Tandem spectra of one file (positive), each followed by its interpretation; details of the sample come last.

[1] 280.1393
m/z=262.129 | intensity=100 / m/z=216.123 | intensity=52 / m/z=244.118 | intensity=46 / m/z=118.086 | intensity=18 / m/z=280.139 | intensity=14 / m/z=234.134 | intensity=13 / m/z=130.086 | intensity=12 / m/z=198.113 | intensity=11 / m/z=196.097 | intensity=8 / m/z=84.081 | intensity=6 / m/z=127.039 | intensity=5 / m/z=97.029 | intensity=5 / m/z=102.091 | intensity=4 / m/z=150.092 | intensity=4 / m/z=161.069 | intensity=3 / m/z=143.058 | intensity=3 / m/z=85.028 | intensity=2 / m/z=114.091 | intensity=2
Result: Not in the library, but it fragments like a known compound (CC(C)CC(NC(C=O)C(O)C(O)C(O)CO)C(=O)O) offset by -14.0157 = -CH2. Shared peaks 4, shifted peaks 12. Ion C11H22NO7+, neutral C11H21NO7. Likely change: one CH2 fewer (demethylated form or lower homolog). The formula is firmer than the structure. Retention time: 31 s.
Peaks: 85.028: C4H5O2+; 97.029: C5H5O2+; 114.091: C6H12NO+; 118.086: C5H12NO2+; 127.039: C6H7O3+; 150.092: C9H12NO+; 196.097: C10H14NO3+ loss of CH8O4; 198.113: C10H16NO3+ loss of CH6O4; 216.123: C10H18NO4+ loss of CH2O2 + H2O; 234.134: C10H20NO5+ loss of CH2O2; 244.118: C11H18NO5+ loss of 2 H2O; 262.129: C11H20NO6+ loss of H2O; 280.139: precursor

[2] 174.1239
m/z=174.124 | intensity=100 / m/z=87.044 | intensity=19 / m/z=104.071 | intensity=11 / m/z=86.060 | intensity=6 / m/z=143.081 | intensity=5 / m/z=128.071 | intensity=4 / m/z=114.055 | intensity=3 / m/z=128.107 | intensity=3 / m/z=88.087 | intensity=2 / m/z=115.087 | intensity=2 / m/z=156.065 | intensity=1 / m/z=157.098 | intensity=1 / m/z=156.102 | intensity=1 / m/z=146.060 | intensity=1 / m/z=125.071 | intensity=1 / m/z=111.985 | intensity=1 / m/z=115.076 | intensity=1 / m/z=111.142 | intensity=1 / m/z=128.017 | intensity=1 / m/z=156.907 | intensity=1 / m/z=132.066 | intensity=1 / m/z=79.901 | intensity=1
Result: Ion C7H16N3O2+, likely [M+H]+ of C7H15N3O2; structure open. Likely class: Carboxylic acids and derivatives. (p = 0.95). Retention time: 43 s.
Peaks: 86.060: C4H8NO+ loss of C3H8N2O; 87.044: C4H7O2+ loss of C3H9N3; 88.087: C3H10N3+ loss of C4H6O2; 104.071: C4H10NO2+ loss of C3H6N2; 114.055: C5H8NO2+ loss of C2H8N2; 115.076: C6H11O2+ loss of CH5N3; 115.087: C5H11N2O+ loss of C2H5NO; 125.071: C6H9N2O+ loss of CH7NO; 128.071: C6H10NO2+ loss of CH6N2; 143.081: C6H11N2O2+ loss of CH5N; 157.098: C7H13N2O2+ loss of NH3; 174.124: precursor
Structure candidates for C7H15N3O2 [M+H]+, most likely first: CN=C(NC)NCCCC(=O)O (in silico): 0.23; none of these: 0.77

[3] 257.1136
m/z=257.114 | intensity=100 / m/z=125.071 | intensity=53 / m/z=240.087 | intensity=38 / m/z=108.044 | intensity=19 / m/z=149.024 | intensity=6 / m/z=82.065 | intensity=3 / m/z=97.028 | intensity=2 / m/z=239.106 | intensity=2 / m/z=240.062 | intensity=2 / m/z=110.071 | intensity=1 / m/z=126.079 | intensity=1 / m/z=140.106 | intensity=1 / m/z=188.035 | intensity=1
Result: The ion is C11H17N2O5+. (p = 1.00). Retention time: 44 s.
Peaks: 82.065: C5H8N+; 108.044: C6H6NO+; 125.071: C6H9N2O+; 149.024: C8H5O3+; 240.087: C11H14NO5+ loss of NH3; 257.114: precursor

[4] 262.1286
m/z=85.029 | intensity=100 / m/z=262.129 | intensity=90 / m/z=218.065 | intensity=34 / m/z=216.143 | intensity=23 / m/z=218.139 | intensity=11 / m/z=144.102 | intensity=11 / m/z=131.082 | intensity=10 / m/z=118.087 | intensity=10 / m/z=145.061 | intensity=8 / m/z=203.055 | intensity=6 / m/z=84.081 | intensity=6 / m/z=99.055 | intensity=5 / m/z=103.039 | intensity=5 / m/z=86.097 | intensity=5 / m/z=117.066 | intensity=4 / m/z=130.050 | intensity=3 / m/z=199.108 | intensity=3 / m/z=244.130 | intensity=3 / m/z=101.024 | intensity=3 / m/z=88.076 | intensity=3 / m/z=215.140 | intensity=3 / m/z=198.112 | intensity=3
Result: Fragments are those of a acylcarnitine. Mass fits CAR 4:1;O2, C11H19NO6, as [M+H]+. Retention time: 36 s.
Peaks: 84.081: C5H10N+; 85.029: C4H5O2+; 86.097: C5H12N+; 103.039: C4H7O3+; 118.087: C5H12NO2+; 144.102: C7H14NO2+; 203.055: C8H11O6+ loss of C3H9N; 218.065: C8H12NO6+ loss of C3H8; 218.139: C10H20NO4+ loss of CO2; 262.129: precursor

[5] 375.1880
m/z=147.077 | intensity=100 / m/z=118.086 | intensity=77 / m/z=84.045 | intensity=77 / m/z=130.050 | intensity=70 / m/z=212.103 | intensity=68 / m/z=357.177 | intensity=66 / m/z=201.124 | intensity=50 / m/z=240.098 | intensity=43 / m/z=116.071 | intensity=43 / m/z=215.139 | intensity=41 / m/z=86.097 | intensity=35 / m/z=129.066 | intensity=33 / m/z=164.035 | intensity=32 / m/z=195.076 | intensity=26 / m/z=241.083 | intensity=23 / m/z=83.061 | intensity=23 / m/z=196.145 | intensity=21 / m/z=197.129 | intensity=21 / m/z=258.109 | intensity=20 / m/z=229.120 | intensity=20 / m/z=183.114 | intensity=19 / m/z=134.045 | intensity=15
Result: Ion C15H27N4O7+, likely [M+H]+ of C15H26N4O7; structure open. (p = 0.99). Retention time: 47 s.
Peaks: 83.061: C4H7N2+; 84.045: C4H6NO+; 86.097: C5H12N+; 116.071: C5H10NO2+; 118.086: C5H12NO2+; 129.066: C5H9N2O2+; 130.050: C5H8NO3+; 134.045: C4H8NO4+; 147.077: C5H11N2O3+; 164.035: C8H6NO3+; 183.114: C9H15N2O2+; 195.076: C9H11N2O3+; 196.145: C10H18N3O+; 197.129: C10H17N2O2+; 201.124: C9H17N2O3+; 212.103: C9H14N3O3+; 215.139: C10H19N2O3+; 240.098: C10H14N3O4+; 241.083: C10H13N2O5+; 258.109: C10H16N3O5+; 357.177: C15H25N4O6+ loss of H2O

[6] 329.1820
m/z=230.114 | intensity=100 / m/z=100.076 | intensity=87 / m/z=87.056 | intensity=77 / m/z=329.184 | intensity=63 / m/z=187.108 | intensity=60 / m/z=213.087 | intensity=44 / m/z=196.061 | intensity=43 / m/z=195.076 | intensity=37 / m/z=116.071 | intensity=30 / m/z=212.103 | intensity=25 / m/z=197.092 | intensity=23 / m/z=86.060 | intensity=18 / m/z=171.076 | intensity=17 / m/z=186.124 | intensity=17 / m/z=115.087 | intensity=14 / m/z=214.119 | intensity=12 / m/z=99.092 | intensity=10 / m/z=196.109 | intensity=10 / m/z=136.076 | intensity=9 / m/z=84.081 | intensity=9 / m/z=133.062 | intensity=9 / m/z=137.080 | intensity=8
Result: Ion C14H25N4O5+, likely [M+H]+ of C14H24N4O5; structure open. (p = 0.98). Retention time: 37 s.
Peaks: 84.081: C5H10N+; 86.060: C4H8NO+; 87.056: C3H7N2O+; 99.092: C5H11N2+; 100.076: C5H10NO+; 115.087: C5H11N2O+; 116.071: C5H10NO2+; 133.062: C4H9N2O3+; 136.076: C8H10NO+; 171.076: C7H11N2O3+; 186.124: C8H16N3O2+; 187.108: C8H15N2O3+; 195.076: C9H11N2O3+; 196.061: C9H10NO4+; 196.109: C9H14N3O2+; 197.092: C9H13N2O3+; 212.103: C9H14N3O3+; 213.087: C9H13N2O4+; 214.119: C9H16N3O3+; 230.114: C9H16N3O4+ loss of C5H9NO; 329.184: precursor
Structure candidates for C14H24N4O5 [M+H]+, most likely first: Val-Asn-Pro, CC(C)C(N)C(=O)NC(CC(N)=O)C(=O)N1CCCC1C(=O)O: 0.15; NCCCCC(=O)NC(CC(N)=O)C(=O)N1CCCC1C(=O)O (in silico): 0.08; none of these: 0.77

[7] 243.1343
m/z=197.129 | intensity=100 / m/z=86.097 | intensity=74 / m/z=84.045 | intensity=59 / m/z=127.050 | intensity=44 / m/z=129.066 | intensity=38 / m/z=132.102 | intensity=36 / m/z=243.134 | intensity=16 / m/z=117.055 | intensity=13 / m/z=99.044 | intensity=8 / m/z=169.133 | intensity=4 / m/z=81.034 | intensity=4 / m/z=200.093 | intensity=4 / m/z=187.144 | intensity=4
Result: Ion C11H19N2O4+, likely [M+H]+ of C11H18N2O4; structure open. (p = 0.81). Retention time: 60 s.
Peaks: 84.045: C4H6NO+; 86.097: C5H12N+; 99.044: C5H7O2+; 117.055: C5H9O3+; 127.050: C5H7N2O2+; 129.066: C5H9N2O2+; 132.102: C6H14NO2+; 169.133: C9H17N2O+ loss of C2H2O3; 197.129: C10H17N2O2+ loss of CH2O2; 243.134: precursor
Structure candidates for C11H18N2O4 [M+H]+, most likely first: 3-(5-butan-2-yl-3,6-dioxopiperazin-2-yl)propanoic acid, CCC(C)C1NC(=O)C(CCC(=O)O)NC1=O: 0.07; PyroglutamylIsoleucine, CCC(C)C(NC(=O)C1CCC(=O)N1)C(=O)O: 0.06; Pyroglutamylleucine, CC(C)CC(NC(=O)C1CCC(=O)N1)C(=O)O: 0.05; none of these: 0.82

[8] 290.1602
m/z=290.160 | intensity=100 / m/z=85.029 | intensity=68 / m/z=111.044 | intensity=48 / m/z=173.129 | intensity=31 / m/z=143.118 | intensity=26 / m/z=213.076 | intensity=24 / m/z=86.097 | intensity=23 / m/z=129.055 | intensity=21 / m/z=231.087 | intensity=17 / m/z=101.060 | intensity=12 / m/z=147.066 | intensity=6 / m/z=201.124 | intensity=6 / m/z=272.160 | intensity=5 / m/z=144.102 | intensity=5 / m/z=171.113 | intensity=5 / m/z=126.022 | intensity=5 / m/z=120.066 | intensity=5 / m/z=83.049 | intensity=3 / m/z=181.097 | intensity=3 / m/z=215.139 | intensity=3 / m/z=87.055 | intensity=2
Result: Lipid: CAR 6:1;O2 (C13H23NO6, [M+H]+). Retention time: 59 s.
Peaks: 83.049: C5H7O+; 85.029: C4H5O2+; 86.097: C5H12N+; 101.060: C5H9O2+; 111.044: C6H7O2+; 120.066: C4H10NO3+; 129.055: C6H9O3+; 144.102: C7H14NO2+; 147.066: C6H11O4+; 213.076: C10H13O5+ loss of C3H11NO; 231.087: C10H15O6+ loss of C3H9N; 290.160: precursor

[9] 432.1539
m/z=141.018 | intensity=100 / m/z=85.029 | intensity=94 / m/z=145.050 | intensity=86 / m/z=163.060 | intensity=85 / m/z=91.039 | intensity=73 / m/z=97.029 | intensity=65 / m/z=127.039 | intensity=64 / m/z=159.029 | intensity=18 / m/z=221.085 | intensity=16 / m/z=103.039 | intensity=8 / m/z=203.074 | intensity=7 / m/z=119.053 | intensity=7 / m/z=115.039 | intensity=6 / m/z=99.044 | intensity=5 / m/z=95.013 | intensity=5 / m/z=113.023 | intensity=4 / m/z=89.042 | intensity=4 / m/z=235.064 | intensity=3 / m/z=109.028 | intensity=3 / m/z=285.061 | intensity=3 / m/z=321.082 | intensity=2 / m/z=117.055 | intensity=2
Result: Ion C15H30NO11S+, likely [M+NH4]+ of C15H26O11S; structure open. Likely class: Organooxygen compounds. (p = 0.97). Retention time: 48 s.
Peaks: 85.029: C4H5O2+; 91.039: C3H7O3+; 95.013: C5H3O2+; 97.029: C5H5O2+; 99.044: C5H7O2+; 103.039: C4H7O3+; 115.039: C5H7O3+; 119.053: C5H11OS+; 127.039: C6H7O3+; 141.018: C6H5O4+; 145.050: C6H9O4+; 159.029: C6H7O5+; 163.060: C6H11O5+; 203.074: C9H15O3S+; 221.085: C9H17O4S+

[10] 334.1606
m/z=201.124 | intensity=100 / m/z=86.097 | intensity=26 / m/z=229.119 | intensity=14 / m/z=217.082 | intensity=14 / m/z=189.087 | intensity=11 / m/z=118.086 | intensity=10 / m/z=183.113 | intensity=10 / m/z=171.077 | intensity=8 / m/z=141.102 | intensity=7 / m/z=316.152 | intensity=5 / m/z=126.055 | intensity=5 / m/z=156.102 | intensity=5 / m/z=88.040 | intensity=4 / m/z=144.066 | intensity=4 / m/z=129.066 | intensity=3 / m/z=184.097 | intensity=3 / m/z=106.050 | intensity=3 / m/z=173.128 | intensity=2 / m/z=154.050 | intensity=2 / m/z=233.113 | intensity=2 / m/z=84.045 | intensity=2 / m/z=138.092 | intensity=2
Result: Ion C13H24N3O7+, likely [M+H]+ of C13H23N3O7; structure open. (p = 0.97). Retention time: 45 s.
Peaks: 86.097: C5H12N+; 118.086: C5H12NO2+; 126.055: C6H8NO2+; 141.102: C7H13N2O+; 156.102: C8H14NO2+; 171.077: C7H11N2O3+; 183.113: C9H15N2O2+; 189.087: C7H13N2O4+; 201.124: C9H17N2O3+; 217.082: C8H13N2O5+; 229.119: C10H17N2O4+; 316.152: C13H22N3O6+ loss of H2O

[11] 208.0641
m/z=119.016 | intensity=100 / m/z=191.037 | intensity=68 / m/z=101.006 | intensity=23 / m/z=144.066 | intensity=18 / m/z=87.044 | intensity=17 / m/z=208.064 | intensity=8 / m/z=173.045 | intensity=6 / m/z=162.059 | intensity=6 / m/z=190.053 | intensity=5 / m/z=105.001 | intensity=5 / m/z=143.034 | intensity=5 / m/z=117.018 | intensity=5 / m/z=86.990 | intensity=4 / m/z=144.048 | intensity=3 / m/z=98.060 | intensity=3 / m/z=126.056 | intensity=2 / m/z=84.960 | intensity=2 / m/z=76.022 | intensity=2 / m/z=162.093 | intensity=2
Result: Ion C7H14NO4S+, likely [M+H]+ of C7H13NO4S; structure open. (p = 0.94). Retention time: 37 s.
Peaks: 86.990: C3H3OS+; 87.044: C4H7O2+; 101.006: C4H5OS+; 105.001: C3H5O2S+; 117.018: C4H5O4+ loss of C3H9NS; 119.016: C4H7O2S+ loss of C3H7NO2; 143.034: C6H7O4+ loss of CH7NS; 144.066: C6H10NO3+ loss of CH4OS; 162.059: C6H12NO2S+ loss of CH2O2; 190.053: C7H12NO3S+ loss of H2O; 191.037: C7H11O4S+ loss of NH3; 208.064: precursor
Structure candidates for C7H13NO4S [M+H]+, most likely first: Isobuteine, CC(CSCC(N)C(=O)O)C(=O)O: 0.28; 4-[(2R)-2-amino-2-carboxyethyl]sulfanylbutanoic acid, NC(CSCCCC(=O)O)C(=O)O (in silico): 0.03; none of these: 0.69

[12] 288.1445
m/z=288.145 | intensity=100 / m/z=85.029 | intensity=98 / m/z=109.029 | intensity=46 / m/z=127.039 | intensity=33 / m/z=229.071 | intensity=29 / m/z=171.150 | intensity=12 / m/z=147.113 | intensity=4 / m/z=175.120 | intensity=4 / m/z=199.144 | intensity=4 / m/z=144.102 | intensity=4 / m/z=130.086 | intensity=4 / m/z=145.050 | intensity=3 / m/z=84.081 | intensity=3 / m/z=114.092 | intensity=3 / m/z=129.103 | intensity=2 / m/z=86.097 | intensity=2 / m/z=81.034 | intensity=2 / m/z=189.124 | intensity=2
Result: The ion is C13H22NO6+. (p = 1.00). Retention time: 47 s.
Peaks: 85.029: C4H5O2+; 109.029: C6H5O2+; 127.039: C6H7O3+; 229.071: C10H13O6+ loss of C3H9N; 288.145: precursor

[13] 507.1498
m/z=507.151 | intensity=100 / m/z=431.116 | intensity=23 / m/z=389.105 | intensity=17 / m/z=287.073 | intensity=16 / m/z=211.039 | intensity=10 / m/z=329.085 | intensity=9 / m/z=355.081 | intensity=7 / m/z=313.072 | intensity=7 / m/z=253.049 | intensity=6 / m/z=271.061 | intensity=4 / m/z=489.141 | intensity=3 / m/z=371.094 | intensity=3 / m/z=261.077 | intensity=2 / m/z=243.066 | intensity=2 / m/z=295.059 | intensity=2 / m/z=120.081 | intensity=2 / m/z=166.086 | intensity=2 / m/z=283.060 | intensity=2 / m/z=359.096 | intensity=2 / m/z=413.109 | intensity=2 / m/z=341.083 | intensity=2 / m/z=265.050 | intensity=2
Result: C18H20FN10O7+ fits the precursor and fragments; [M+H]+ of C18H19FN10O7. Structure not assigned. Retention time: 52 s.
Peaks: 120.081: C8H10N+; 166.086: C9H12NO2+; 253.049: C8H6FN6O3+; 359.096: C12H11N10O4+; 371.094: C10H13N9O7+•; 389.105: C13H13N10O5+; 413.109: C12H14FN10O6+ loss of C6H6O; 431.116: C15H15N10O6+ loss of C3H5FO; 489.141: C18H18FN10O6+ loss of H2O; 507.151: precursor

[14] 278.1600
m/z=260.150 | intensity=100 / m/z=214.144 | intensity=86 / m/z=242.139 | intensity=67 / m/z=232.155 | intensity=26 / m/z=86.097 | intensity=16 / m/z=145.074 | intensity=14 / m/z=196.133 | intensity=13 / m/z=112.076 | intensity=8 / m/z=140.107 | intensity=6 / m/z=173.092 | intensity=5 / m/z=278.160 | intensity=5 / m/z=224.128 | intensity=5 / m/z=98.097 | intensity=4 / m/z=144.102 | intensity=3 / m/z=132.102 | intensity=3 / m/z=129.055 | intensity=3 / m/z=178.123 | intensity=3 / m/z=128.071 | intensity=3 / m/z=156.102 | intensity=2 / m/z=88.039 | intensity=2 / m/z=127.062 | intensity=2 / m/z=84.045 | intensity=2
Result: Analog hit: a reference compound | CC(C)CC(NC(C=O)C(O)C(O)C(O)CO)C(=O)O | [M+H]+ | delta -15.9949 | -O. (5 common, 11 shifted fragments) Formula C12H23NO6, [M+H]+. Most simply one oxygen fewer (a deoxy form), position undetermined. The link is tentative. Retention time: 47 s.
Peaks: 84.045: C4H6NO+; 86.097: C5H12N+; 128.071: C6H10NO2+; 132.102: C6H14NO2+; 140.107: C8H14NO+; 178.123: C11H16NO+; 196.133: C11H18NO2+ loss of CH6O4; 214.144: C11H20NO3+ loss of CH2O2 + H2O; 224.128: C12H18NO3+ loss of 3 H2O; 232.155: C11H22NO4+ loss of CH2O2; 242.139: C12H20NO4+ loss of 2 H2O; 260.150: C12H22NO5+ loss of H2O; 278.160: precursor

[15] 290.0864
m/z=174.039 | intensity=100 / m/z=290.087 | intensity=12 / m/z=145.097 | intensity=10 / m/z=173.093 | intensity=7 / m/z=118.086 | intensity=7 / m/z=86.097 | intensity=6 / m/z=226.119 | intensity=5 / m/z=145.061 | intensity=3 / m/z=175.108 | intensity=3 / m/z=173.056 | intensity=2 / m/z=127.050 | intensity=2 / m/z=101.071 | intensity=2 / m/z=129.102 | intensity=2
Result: The ion is C10H13N5NaO4+. This ion alone may not settle the call. (p = 0.91). Retention time: 45 s.
Peaks: 173.093: C7H13N2O3+; 174.039: C5H5N5NaO+; 290.087: precursor

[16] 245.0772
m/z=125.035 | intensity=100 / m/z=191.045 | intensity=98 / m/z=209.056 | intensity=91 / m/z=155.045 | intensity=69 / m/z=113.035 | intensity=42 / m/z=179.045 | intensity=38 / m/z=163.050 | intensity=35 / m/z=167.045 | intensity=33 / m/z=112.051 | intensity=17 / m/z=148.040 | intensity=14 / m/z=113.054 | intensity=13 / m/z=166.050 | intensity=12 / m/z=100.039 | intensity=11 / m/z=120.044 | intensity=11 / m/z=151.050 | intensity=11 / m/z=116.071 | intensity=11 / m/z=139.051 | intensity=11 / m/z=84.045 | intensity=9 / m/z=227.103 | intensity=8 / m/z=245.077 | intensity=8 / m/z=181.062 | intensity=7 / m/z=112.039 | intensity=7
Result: Putatively Pseudouridine (C9H12N2O6, [M+H]+): OCC1OC(c2cnc(O)nc2O)C(O)C1O. Retention time: 32 s.
Peaks: 84.045: C4H6NO+; 100.039: C4H6NO2+; 112.039: C5H6NO2+; 120.044: C7H6NO+; 125.035: C5H5N2O2+; 139.051: C6H7N2O2+; 148.040: C8H6NO2+ loss of CH7NO4; 151.050: C7H7N2O2+ loss of C2H6O4; 155.045: C6H7N2O3+ loss of C3H6O3; 163.050: C8H7N2O2+ loss of CH6O4; 166.050: C8H8NO3+ loss of CH5NO3; 167.045: C7H7N2O3+ loss of C2H6O3; 179.045: C8H7N2O3+ loss of CH6O3; 181.062: C8H9N2O3+ loss of CH2O2 + H2O; 191.045: C9H7N2O3+ loss of 3 H2O; 209.056: C9H9N2O4+ loss of 2 H2O; 245.077: precursor

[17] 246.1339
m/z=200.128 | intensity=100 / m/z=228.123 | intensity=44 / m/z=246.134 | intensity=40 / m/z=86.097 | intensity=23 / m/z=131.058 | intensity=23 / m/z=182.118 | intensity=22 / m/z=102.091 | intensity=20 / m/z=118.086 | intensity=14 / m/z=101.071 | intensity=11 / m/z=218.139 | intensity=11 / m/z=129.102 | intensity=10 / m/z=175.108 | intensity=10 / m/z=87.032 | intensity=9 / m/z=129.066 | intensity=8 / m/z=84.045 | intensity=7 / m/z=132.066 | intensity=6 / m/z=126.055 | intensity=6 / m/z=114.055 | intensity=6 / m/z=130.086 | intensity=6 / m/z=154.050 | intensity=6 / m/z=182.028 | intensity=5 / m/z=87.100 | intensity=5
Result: The ion is C11H20NO5+. (p = 0.99). Retention time: 43 s.
Peaks: 84.045: C4H6NO+; 86.097: C5H12N+; 102.091: C5H12NO+; 114.055: C5H8NO2+; 118.086: C5H12NO2+; 126.055: C6H8NO2+; 130.086: C6H12NO2+; 132.066: C5H10NO3+; 182.118: C10H16NO2+ loss of CH2O2 + H2O; 200.128: C10H18NO3+ loss of CH2O2; 218.139: C10H20NO4+ loss of CO; 228.123: C11H18NO4+ loss of H2O; 246.134: precursor

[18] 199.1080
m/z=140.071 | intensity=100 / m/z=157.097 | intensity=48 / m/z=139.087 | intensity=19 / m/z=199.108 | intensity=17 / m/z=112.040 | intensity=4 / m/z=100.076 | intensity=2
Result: Ion C9H15N2O3+, likely [M+H]+ of C9H14N2O3; structure open. (p = 0.85). Retention time: 62 s.
Peaks: 139.087: C7H11N2O+ loss of C2H4O2; 140.071: C7H10NO2+ loss of C2H5NO; 157.097: C7H13N2O2+ loss of C2H2O; 199.108: precursor

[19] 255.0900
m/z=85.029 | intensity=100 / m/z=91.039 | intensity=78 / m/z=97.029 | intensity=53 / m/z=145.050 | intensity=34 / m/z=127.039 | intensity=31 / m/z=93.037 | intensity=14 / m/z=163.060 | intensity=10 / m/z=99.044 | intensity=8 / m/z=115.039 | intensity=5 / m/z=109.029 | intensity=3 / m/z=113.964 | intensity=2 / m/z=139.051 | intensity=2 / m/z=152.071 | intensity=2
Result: Ion C9H19O6S+, likely [M+H]+ of C9H18O6S; structure open. (p = 0.93). Retention time: 39 s.
Peaks: 85.029: C4H5O2+; 91.039: C3H7O3+; 93.037: C3H9OS+; 97.029: C5H5O2+; 99.044: C5H7O2+; 115.039: C5H7O3+; 127.039: C6H7O3+; 145.050: C6H9O4+; 163.060: C6H11O5+ loss of C3H8OS

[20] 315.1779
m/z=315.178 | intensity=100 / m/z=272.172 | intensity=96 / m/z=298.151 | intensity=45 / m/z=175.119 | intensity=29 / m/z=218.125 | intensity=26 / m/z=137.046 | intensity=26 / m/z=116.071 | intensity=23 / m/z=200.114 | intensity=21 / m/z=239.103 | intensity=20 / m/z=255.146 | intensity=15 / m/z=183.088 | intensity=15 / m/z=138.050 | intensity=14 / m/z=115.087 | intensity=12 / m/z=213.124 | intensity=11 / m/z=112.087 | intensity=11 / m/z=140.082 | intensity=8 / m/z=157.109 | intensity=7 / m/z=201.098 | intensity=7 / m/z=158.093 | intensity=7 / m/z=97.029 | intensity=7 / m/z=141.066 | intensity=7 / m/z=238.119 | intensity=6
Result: Ion C12H23N6O4+, likely [M+H]+ of C12H22N6O4; structure open. (p = 0.99). Retention time: 41 s.
Peaks: 97.029: C5H5O2+; 112.087: C5H10N3+; 115.087: C5H11N2O+; 116.071: C5H10NO2+; 137.046: C5H5N4O+; 140.082: C6H10N3O+; 141.066: C6H9N2O2+; 157.109: C6H13N4O+; 158.093: C6H12N3O2+; 175.119: C6H15N4O2+; 183.088: C7H11N4O2+; 200.114: C7H14N5O2+; 201.098: C7H13N4O3+; 213.124: C10H17N2O3+; 218.125: C7H16N5O3+ loss of C5H7NO; 238.119: C11H16N3O3+ loss of CH7N3O; 255.146: C11H19N4O3+ loss of CH4N2O; 272.172: C11H22N5O3+ loss of HNCO; 298.151: C12H20N5O4+ loss of NH3; 315.178: precursor

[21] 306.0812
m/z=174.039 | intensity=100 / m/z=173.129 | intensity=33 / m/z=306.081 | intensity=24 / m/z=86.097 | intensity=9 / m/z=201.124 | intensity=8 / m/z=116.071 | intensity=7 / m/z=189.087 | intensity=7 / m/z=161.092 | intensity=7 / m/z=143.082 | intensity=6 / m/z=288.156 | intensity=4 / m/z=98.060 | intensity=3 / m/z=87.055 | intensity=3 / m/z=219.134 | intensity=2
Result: The ion is C10H13N5NaO5+. This ion alone may not settle the call. (p = 0.93). Retention time: 41 s.
Peaks: 116.071: C5H10NO2+; 143.082: C6H11N2O2+; 174.039: C5H5N5NaO+; 189.087: C7H13N2O4+; 306.081: precursor

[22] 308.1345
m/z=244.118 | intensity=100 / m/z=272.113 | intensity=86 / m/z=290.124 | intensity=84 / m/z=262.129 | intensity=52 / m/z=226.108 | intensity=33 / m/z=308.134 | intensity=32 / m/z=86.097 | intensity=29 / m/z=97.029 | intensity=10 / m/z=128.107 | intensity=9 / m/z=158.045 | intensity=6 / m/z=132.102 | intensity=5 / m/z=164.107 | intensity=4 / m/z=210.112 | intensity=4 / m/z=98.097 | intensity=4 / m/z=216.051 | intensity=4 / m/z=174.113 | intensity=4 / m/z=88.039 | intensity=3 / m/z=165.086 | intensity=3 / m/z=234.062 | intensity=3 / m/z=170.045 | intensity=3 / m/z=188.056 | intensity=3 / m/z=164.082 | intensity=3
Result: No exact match. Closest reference: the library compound, CC(C)CC(NC(C=O)C(O)C(O)C(O)CO)C(=O)O ([M+H]+ 294.1547), shifted by +13.9793 (+O -H2). 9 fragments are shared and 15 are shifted. Ion C12H22NO8+, neutral C12H21NO8. Suggests CH2 oxidized to a carbonyl. The formula is firmer than the structure. Retention time: 42 s.
Peaks: 86.097: C5H12N+; 97.029: C5H5O2+; 128.107: C7H14NO+; 132.102: C6H14NO2+; 158.045: C6H8NO4+; 164.107: C10H14NO+; 174.113: C8H16NO3+; 188.056: C7H10NO5+; 210.112: C11H16NO3+ loss of CH6O5; 226.108: C11H16NO4+ loss of CH6O4; 244.118: C11H18NO5+ loss of CH2O2 + H2O; 262.129: C11H20NO6+ loss of CH2O2; 272.113: C12H18NO6+ loss of 2 H2O; 290.124: C12H20NO7+ loss of H2O; 308.134: precursor

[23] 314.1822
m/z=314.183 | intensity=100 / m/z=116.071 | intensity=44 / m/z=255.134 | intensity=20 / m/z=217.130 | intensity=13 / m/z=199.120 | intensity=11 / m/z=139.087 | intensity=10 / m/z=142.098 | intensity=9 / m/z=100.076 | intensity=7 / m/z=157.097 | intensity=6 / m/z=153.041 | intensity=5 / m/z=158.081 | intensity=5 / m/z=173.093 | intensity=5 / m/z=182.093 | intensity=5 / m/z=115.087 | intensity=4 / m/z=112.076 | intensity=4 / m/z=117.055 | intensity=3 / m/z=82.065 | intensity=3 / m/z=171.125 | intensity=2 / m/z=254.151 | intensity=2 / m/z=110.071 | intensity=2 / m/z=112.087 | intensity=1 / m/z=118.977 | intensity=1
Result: Ion C13H24N5O4+, likely [M+H]+ of C13H23N5O4; structure open. (p = 0.98). Retention time: 49 s.
Peaks: 82.065: C5H8N+; 100.076: C5H10NO+; 110.071: C5H8N3+; 112.076: C6H10NO+; 115.087: C5H11N2O+; 116.071: C5H10NO2+; 117.055: C5H9O3+; 139.087: C7H11N2O+; 142.098: C6H12N3O+; 153.041: C5H5N4O2+; 157.097: C7H13N2O2+; 158.081: C7H12NO3+; 171.125: C7H15N4O+; 173.093: C7H13N2O3+; 182.093: C8H12N3O2+; 199.120: C8H15N4O2+; 217.130: C8H17N4O3+ loss of C5H7NO; 254.151: C12H20N3O3+ loss of CH4N2O; 255.134: C12H19N2O4+ loss of CH5N3; 314.183: precursor
Structure candidates for C13H23N5O4 [M+H]+, most likely first: NC(N)=NCCCCC(=O)NCC(=O)N1CCCC1C(=O)O (in silico): 0.20; none of these: 0.80

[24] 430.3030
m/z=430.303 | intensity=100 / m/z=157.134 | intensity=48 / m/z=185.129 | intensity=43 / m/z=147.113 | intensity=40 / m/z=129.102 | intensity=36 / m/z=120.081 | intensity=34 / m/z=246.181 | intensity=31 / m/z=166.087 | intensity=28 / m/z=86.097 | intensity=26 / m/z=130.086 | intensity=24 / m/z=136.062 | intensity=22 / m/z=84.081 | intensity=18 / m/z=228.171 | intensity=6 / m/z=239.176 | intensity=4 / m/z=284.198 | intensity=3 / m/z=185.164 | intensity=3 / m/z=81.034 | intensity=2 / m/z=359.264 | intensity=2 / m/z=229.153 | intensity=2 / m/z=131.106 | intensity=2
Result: Ion C20H40N5O5+, likely [M+H]+ of C20H39N5O5; structure open. (p = 0.99). Retention time: 53 s.
Peaks: 81.034: C5H5O+; 84.081: C5H10N+; 86.097: C5H12N+; 120.081: C8H10N+; 129.102: C6H13N2O+; 130.086: C6H12NO2+; 136.062: C5H6N5+; 147.113: C6H15N2O2+; 157.134: C8H17N2O+; 166.087: C9H12NO2+; 185.129: C9H17N2O2+; 228.171: C11H22N3O2+; 239.176: C13H23N2O2+; 246.181: C11H24N3O3+; 430.303: precursor
Structure candidates for C20H39N5O5 [M+H]+, most likely first: CC(C)CC(NC(=O)C(C)N)C(=O)NC(C(=O)NC(CCCCN)C(=O)O)C(C)C (in silico): 0.08; CCC(C)C(NC(=O)C(C)N)C(=O)NC(C(=O)NC(CCCCN)C(=O)O)C(C)C (in silico): 0.05; none of these: 0.87

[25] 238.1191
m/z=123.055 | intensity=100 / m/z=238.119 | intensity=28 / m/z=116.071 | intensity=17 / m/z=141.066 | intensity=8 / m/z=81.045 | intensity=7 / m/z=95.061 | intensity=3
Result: Ion C11H16N3O3+, likely [M+H]+ of C11H15N3O3; structure open. Likely class: Carboxylic acids and derivatives. (p = 0.99). Retention time: 44 s.
Peaks: 81.045: C4H5N2+; 116.071: C5H10NO2+; 123.055: C6H7N2O+; 141.066: C6H9N2O2+ loss of C5H7NO; 238.119: precursor
Structure candidates for C11H15N3O3 [M+H]+, most likely first: O=C(O)C1CCCN1C(=O)CCc1c[nH]cn1 (in silico): 0.21; none of these: 0.79

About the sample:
Organism or sample type: Mus musculus
MS platform: Q Exactive
Preparation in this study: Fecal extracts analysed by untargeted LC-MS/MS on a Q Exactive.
Material: feces
Treatment: BSH inactive (BSH-)
Medium: normal chow diet
Study: BSH diet mouse fecal QE
Keywords: bile, bile salt hydrolase, diet, fecal
